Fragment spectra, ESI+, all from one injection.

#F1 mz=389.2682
69.071  102 [C5H9+], 81.070  113 [C6H9+], 83.086  82 [C6H11+], 93.070  59 [C7H9+]
95.086  93 [C7H11+], 97.101  65 [C7H13+], 107.086  76 [C8H11+], 109.101  78 [C8H13+]
121.101  49 [C9H13+], 135.117  46 [C10H15+], 149.096  140 [C10H13O+], 163.112  74 [C11H15O+]
165.091  999 [C10H13O2+], 175.111  51 [C12H15O+], 177.090  154 [C11H13O2+], 189.091  54 [C12H13O2+]
191.106  122 [C12H15O2+], 203.107  118 [C13H15O2+], 205.122  211 [C13H17O2+], 217.123  65 [C14H17O2+]
231.138  101 [C15H19O2+], 325.251  66, 339.161  41, 343.264  81 [C23H35O2+]
353.247  63 [C24H33O2+], 371.258  145 [C24H35O3+], 389.269  72 [precursor]
Call: Composition C24H37O4+; not identified further. Class: Prenol lipids. RT 6.4 min.

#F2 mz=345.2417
50.034  44, 67.055  46 [C5H7+], 81.070  137 [C6H9+], 83.086  50 [C6H11+]
95.086  97 [C7H11+], 106.986  47, 109.101  75 [C8H13+], 137.060  999 [C8H9O2+]
145.927  58, 161.097  125 [C11H13O+], 163.075  257 [C10H11O2+], 177.091  813 [C11H13O2+]
191.106  227 [C12H15O2+], 199.204  53, 217.122  69 [C14H17O2+], 231.139  57 [C15H19O2+]
265.283  67, 338.163  53, 345.242  126 [precursor]
Call: Composition C22H33O3+; not identified further. RT 6.4 min.

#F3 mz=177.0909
58.066  19, 79.055  9 [C6H7+], 83.013  14 [C4H3O2+], 88.022  9
91.055  16 [C7H7+], 93.070  12 [C7H9+], 95.086  18 [C7H11+], 97.029  20 [C5H5O2+]
107.086  13 [C8H11+], 109.065  17 [C7H9O+], 119.049  26 [C8H7O+], 121.065  121 [C8H9O+]
121.101  24 [C9H13+], 131.086  31 [C10H11+], 135.116  10, 149.096  210 [C10H13O+]
159.080  37 [C11H11O+], 162.067  26 [C10H10O2+•], 177.091  999 [precursor]
Call: Composition C11H13O2+; not identified further. May be an in-source fragment. RT 6.5 min.

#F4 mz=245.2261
55.055  25 [C4H7+], 57.071  64 [C4H9+], 67.055  89 [C5H7+], 69.070  71 [C5H9+]
71.086  34 [C5H11+], 79.055  55 [C6H7+], 81.070  142 [C6H9+], 83.086  30 [C6H11+]
85.101  22 [C6H13+], 91.055  95 [C7H7+], 93.070  120 [C7H9+], 94.050  13
95.086  194 [C7H11+], 97.102  16 [C7H13+], 105.070  167 [C8H9+], 107.086  109 [C8H11+]
109.101  108 [C8H13+], 119.086  206 [C9H11+], 121.101  188 [C9H13+], 123.117  53 [C9H15+]
131.086  13 [C10H11+], 133.101  289 [C10H13+], 134.105  17, 135.117  142 [C10H15+]
137.132  39 [C10H17+], 147.117  277 [C11H15+], 149.132  126 [C11H17+], 151.148  26 [C11H19+]
161.132  253 [C12H17+], 163.148  131 [C12H19+], 175.148  201 [C13H19+], 177.164  29 [C13H21+]
189.164  157 [C14H21+], 203.179  53 [C15H23+], 217.195  22 [C16H25+], 245.226  999 [precursor]
Call: Composition C18H29+; not identified further. RT 6.5 min.

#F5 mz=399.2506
55.055  251 [C4H7+], 57.071  840 [C4H9+], 59.050  75 [C3H7O+], 81.070  64 [C6H9+]
83.086  297 [C6H11+], 95.086  54 [C7H11+], 98.985  180 [H4O4P+], 101.096  528 [C6H13O+]
105.071  41 [C8H9+], 107.085  74 [C8H11+], 119.085  42 [C9H11+], 122.073  41
125.000  66 [C2H6O4P+], 142.938  43, 143.011  204 [C2H8O5P+], 147.117  44 [C11H15+]
199.073  999 [C6H16O5P+], 200.076  69, 296.294  225, 299.162  313 [C12H28O6P+]
339.158  50, 381.317  48, 399.250  96 [precursor]
Call: Tri(butoxyethyl)phosphate, CCCCOCCOP(=O)(OCCOCCCC)OCCOCCCC; C18H39O7P, [M+H]+. No standard was run. Class: Organic phosphoric acids and derivatives. RT 6.5 min.
Chance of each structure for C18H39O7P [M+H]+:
Tri(butoxyethyl)phosphate, CCCCOCCOP(=O)(OCCOCCCC)OCCOCCCC: 0.95
other: 0.05

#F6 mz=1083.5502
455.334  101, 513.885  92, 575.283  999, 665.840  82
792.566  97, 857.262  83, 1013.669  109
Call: No annotation. RT 6.5 min.

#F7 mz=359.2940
67.055  142 [C5H7+], 69.070  73 [C5H9+], 81.070  532 [C6H9+], 83.086  117 [C6H11+]
93.070  231 [C7H9+], 95.086  637 [C7H11+], 97.102  64 [C7H13+], 107.086  355 [C8H11+]
109.101  384 [C8H13+], 119.086  88 [C9H11+], 121.101  478 [C9H13+], 123.117  171 [C9H15+]
133.101  145 [C10H13+], 135.117  775 [C10H15+], 147.117  109 [C11H15+], 149.133  571 [C11H17+]
153.091  87 [C9H13O2+], 159.117  66 [C12H15+], 161.133  94 [C12H17+], 163.111  69 [C11H15O+]
163.148  262 [C12H19+], 167.106  97 [C10H15O2+], 175.148  106 [C13H19+], 177.128  139 [C12H17O+]
177.164  168 [C13H21+], 181.122  111 [C11H17O2+], 189.164  146 [C14H21+], 195.138  279 [C12H19O2+]
203.179  83 [C15H23+], 209.153  70 [C13H21O2+], 221.154  104 [C14H21O2+], 235.169  113 [C15H23O2+]
249.184  129 [C16H25O2+], 263.200  80 [C17H27O2+], 341.284  61 [C24H37O+], 359.294  999 [precursor]
Call: C24H40O3, seen as [M+H-H2O]+. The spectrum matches Lithocholic acid, C(=O)(O)CCC(C)C1CCC2C3CCC4CC(O)CCC4(C)C3CCC12C (MSI level 2). RT 6.6 min.

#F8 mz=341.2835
81.070  172 [C6H9+], 83.086  62 [C6H11+], 85.065  92 [C5H9O+], 93.070  103 [C7H9+]
95.086  165 [C7H11+], 105.070  45 [C8H9+], 107.086  96 [C8H11+], 109.101  149 [C8H13+]
121.101  156 [C9H13+], 133.101  115 [C10H13+], 135.117  174 [C10H15+], 145.101  115 [C11H13+]
147.117  102 [C11H15+], 149.133  112 [C11H17+], 159.117  161 [C12H15+], 161.132  140 [C12H17+]
163.148  75 [C12H19+], 171.117  43 [C13H15+], 173.133  123 [C13H17+], 175.148  102 [C13H19+]
185.132  74 [C14H17+], 187.148  127 [C14H19+], 189.164  87 [C14H21+], 199.148  89 [C15H19+]
201.164  82 [C15H21+], 203.180  53 [C15H23+], 213.164  170 [C16H21+], 227.180  125 [C17H23+]
229.196  60 [C17H25+], 231.175  46 [C16H23O+], 241.195  82 [C18H25+], 267.212  61 [C20H27+]
296.295  54, 323.273  811 [C24H35+], 324.278  122, 341.284  999 [precursor]
Call: Composition C24H37O+; not identified further. Class: Steroids and steroid derivatives. RT 6.6 min.
Chance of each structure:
CC(CCC=O)C1CCC2C3CCC4CC(O)CCC4(C)C3=CCC12C as [M+H-H2O]+: 0.04
CC(=O)CCCC1CCC2C3CC=C4CC(O)CCC4(C)C3CCC12C as [M+H-H2O]+: 0.03
Lithocholic acid, CC(CCC(=O)O)C1CCC2C3CCC4CC(O)CCC4(C)C3CCC12C as [M+H-2H2O]+: 0.03
other: 0.90

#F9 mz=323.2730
81.070  90 [C6H9+], 91.055  45 [C7H7+], 93.070  36 [C7H9+], 95.086  118 [C7H11+]
105.071  44 [C8H9+], 107.085  82 [C8H11+], 109.101  105 [C8H13+], 117.070  29 [C9H9+]
119.086  42 [C9H11+], 121.101  69 [C9H13+], 123.116  56 [C9H15+], 131.086  56 [C10H11+]
133.101  78 [C10H13+], 135.117  113 [C10H15+], 143.085  33 [C11H11+], 145.101  60 [C11H13+]
147.116  65 [C11H15+], 149.133  59 [C11H17+], 157.102  30 [C12H13+], 159.117  55 [C12H15+]
161.132  79 [C12H17+], 171.116  36 [C13H15+], 173.132  55 [C13H17+], 185.132  41 [C14H17+]
187.148  88 [C14H19+], 189.164  30 [C14H21+], 199.148  51 [C15H19+], 201.163  41 [C15H21+]
213.164  161 [C16H21+], 214.167  31, 215.179  70 [C16H23+], 227.179  107 [C17H23+]
229.195  36 [C17H25+], 241.194  73 [C18H25+], 267.210  68 [C20H27+], 323.273  999 [precursor]
Call: Composition C24H35+; not identified further. RT 6.6 min.

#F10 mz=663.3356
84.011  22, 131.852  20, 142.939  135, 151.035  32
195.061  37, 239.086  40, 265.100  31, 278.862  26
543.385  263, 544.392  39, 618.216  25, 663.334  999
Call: Unknown. RT 6.6 min.

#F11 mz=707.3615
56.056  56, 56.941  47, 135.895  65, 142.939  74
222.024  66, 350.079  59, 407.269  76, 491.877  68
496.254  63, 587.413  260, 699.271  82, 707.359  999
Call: Not annotated. RT 6.6 min.

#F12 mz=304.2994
58.066  153 [C3H8N+], 80.050  35 [C5H6N+], 91.055  468 [C7H7+], 93.070  39 [C7H9+]
105.071  32 [C8H9+], 121.100  36 [C9H13+], 137.026  43, 139.043  36
149.096  55, 180.102  38, 187.147  34, 212.236  207
304.299  999 [precursor]
Call: Benzododecinium, CCCCCCCCCCCC[N+](C)(C)Cc1ccccc1 or a close isomer (C21H38N, [M]+). Class: Benzene and substituted derivatives. RT 6.7 min.
Chance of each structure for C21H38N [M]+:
Benzododecinium, CCCCCCCCCCCC[N+](C)(C)Cc1ccccc1: 0.93
other: 0.07

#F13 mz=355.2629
70.891  48, 80.066  78, 81.071  146 [C6H9+], 93.070  81 [C7H9+]
95.086  161 [C7H11+], 107.086  107 [C8H11+], 109.101  103 [C8H13+], 119.086  78 [C9H11+]
121.101  115 [C9H13+], 131.085  58 [C10H11+], 133.101  88 [C10H13+], 135.117  104 [C10H15+]
149.096  142 [C10H13O+], 159.117  196 [C12H15+], 173.132  88 [C13H17+], 176.947  58
187.149  75 [C14H19+], 193.881  69, 199.147  64 [C15H19+], 213.164  69 [C16H21+]
227.180  83 [C17H23+], 247.168  98, 337.174  71, 337.253  147 [C24H33O+]
355.262  999 [precursor]
Call: Composition C24H35O2+; not identified further. RT 6.7 min.

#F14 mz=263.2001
55.055  109 [C4H7+], 67.055  119 [C5H7+], 69.071  112 [C5H9+], 79.055  84 [C6H7+]
81.070  317 [C6H9+], 83.086  87 [C6H11+], 93.070  347 [C7H9+], 95.086  433 [C7H11+]
97.102  78 [C7H13+], 101.060  64 [C5H9O2+], 105.070  75 [C8H9+], 107.086  474 [C8H11+]
109.102  308 [C8H13+], 119.086  122 [C9H11+], 121.101  437 [C9H13+], 123.117  83 [C9H15+]
127.075  61 [C7H11O2+], 131.085  66 [C10H11+], 133.101  135 [C10H13+], 135.117  449 [C10H15+]
147.117  278 [C11H15+], 148.120  64, 149.096  192 [C10H13O+], 149.132  819 [C11H17+]
150.136  58, 153.091  107 [C9H13O2+], 161.132  95 [C12H17+], 163.148  107 [C12H19+]
167.107  97 [C10H15O2+], 171.117  77, 193.122  99 [C12H17O2+], 203.180  165 [C15H23+]
207.138  156 [C13H19O2+], 227.179  100 [C17H23+], 245.190  186 [C17H25O+], 263.200  999 [precursor]
Call: Composition C17H27O2+; not identified further. RT 6.7 min.

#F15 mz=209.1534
55.055  71 [C4H7+], 67.055  73 [C5H7+], 68.997  65 [C3HO2+], 69.070  46 [C5H9+]
72.041  65, 79.055  102 [C6H7+], 81.070  322 [C6H9+], 93.070  285 [C7H9+]
95.086  999 [C7H11+], 101.060  81 [C5H9O2+], 107.086  418 [C8H11+], 109.101  205 [C8H13+]
117.960  113, 121.101  156 [C9H13+], 131.086  116 [C10H11+], 135.080  77 [C9H11O+]
135.116  60 [C10H15+], 135.970  68, 147.117  152 [C11H15+], 149.060  70
149.096  78 [C10H13O+], 149.132  972 [C11H17+], 153.092  108 [C9H13O2+], 163.148  129 [C12H19+]
173.132  273 [C13H17+], 191.142  425 [C13H19O+], 195.766  52, 209.154  442 [precursor]
Call: Composition C13H21O2+; not identified further. RT 6.7 min.

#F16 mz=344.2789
69.071  99 [C5H9+], 76.040  999 [C2H6NO2+], 81.070  79 [C6H9+], 83.086  127 [C6H11+]
95.086  108 [C7H11+], 97.065  42 [C6H9O+], 97.102  132 [C7H13+], 109.101  44 [C8H13+]
111.117  66 [C8H15+], 121.101  119 [C9H13+], 135.117  92 [C10H15+], 149.096  58 [C10H13O+]
149.132  62 [C11H17+], 233.227  57 [C17H29+], 251.238  58 [C17H31O+], 326.269  186 [C19H36NO3+]
Call: Composition C19H38NO4+; not identified further. RT 6.8 min.

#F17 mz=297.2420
55.055  101 [C4H7+], 57.071  78 [C4H9+], 67.055  270 [C5H7+], 69.071  278 [C5H9+]
71.050  114 [C4H7O+], 71.086  933 [C5H11+], 79.055  159 [C6H7+], 81.070  654 [C6H9+]
83.086  117 [C6H11+], 91.054  104 [C7H7+], 93.070  246 [C7H9+], 95.086  577 [C7H11+]
97.065  97 [C6H9O+], 97.102  104 [C7H13+], 99.081  999 [C6H11O+], 105.070  127 [C8H9+]
107.086  225 [C8H11+], 109.102  266 [C8H13+], 119.086  148 [C9H11+], 121.101  430 [C9H13+]
123.117  194 [C9H15+], 131.086  138 [C10H11+], 135.117  182 [C10H15+], 139.111  144 [C9H15O+]
145.101  195 [C11H13+], 147.117  474 [C11H15+], 149.133  80 [C11H17+], 153.127  123 [C10H17O+]
161.132  79 [C12H17+], 163.148  111 [C12H19+], 165.128  156 [C11H17O+], 243.210  281
251.179  78, 261.220  435, 279.231  978 [C18H31O2+], 297.243  158 [precursor]
Call: Composition C18H33O3+; not identified further. RT 6.8 min.

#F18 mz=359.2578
69.071  44 [C5H9+], 81.070  176 [C6H9+], 83.086  51 [C6H11+], 95.086  141 [C7H11+]
107.086  65 [C8H11+], 109.101  89 [C8H13+], 121.101  85 [C9H13+], 123.117  67 [C9H15+]
135.080  61 [C9H11O+], 135.117  132 [C10H15+], 149.132  90 [C11H17+], 151.075  623 [C9H11O2+]
161.096  58 [C11H13O+], 163.148  43 [C12H19+], 173.096  41 [C12H13O+], 175.112  231 [C12H15O+]
177.091  302 [C11H13O2+], 187.112  52 [C13H15O+], 189.127  109 [C13H17O+], 191.106  999 [C12H15O2+]
192.110  57, 195.138  41 [C12H19O2+], 205.122  295 [C13H17O2+], 217.122  60 [C14H17O2+]
313.252  49, 359.257  190 [precursor]
Call: Composition C23H35O3+; not identified further. RT 6.8 min.

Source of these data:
Organism: Rattus norvegicus
Instrument: Q Exactive
Study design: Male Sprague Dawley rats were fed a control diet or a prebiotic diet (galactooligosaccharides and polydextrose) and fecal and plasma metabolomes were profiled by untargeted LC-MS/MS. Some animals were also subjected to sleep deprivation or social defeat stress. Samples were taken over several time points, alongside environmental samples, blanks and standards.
Time: time point 2
Strain: Sprague Dawley
Extract: methanol-water methanol-water (1:1)
Treatment: control diet
Method: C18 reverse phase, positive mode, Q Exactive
Latitude and longitude as deposited: 42.06 N, 87.67 W
Material: feces
Dataset: ONR Primary - Stool and Plasma
Repository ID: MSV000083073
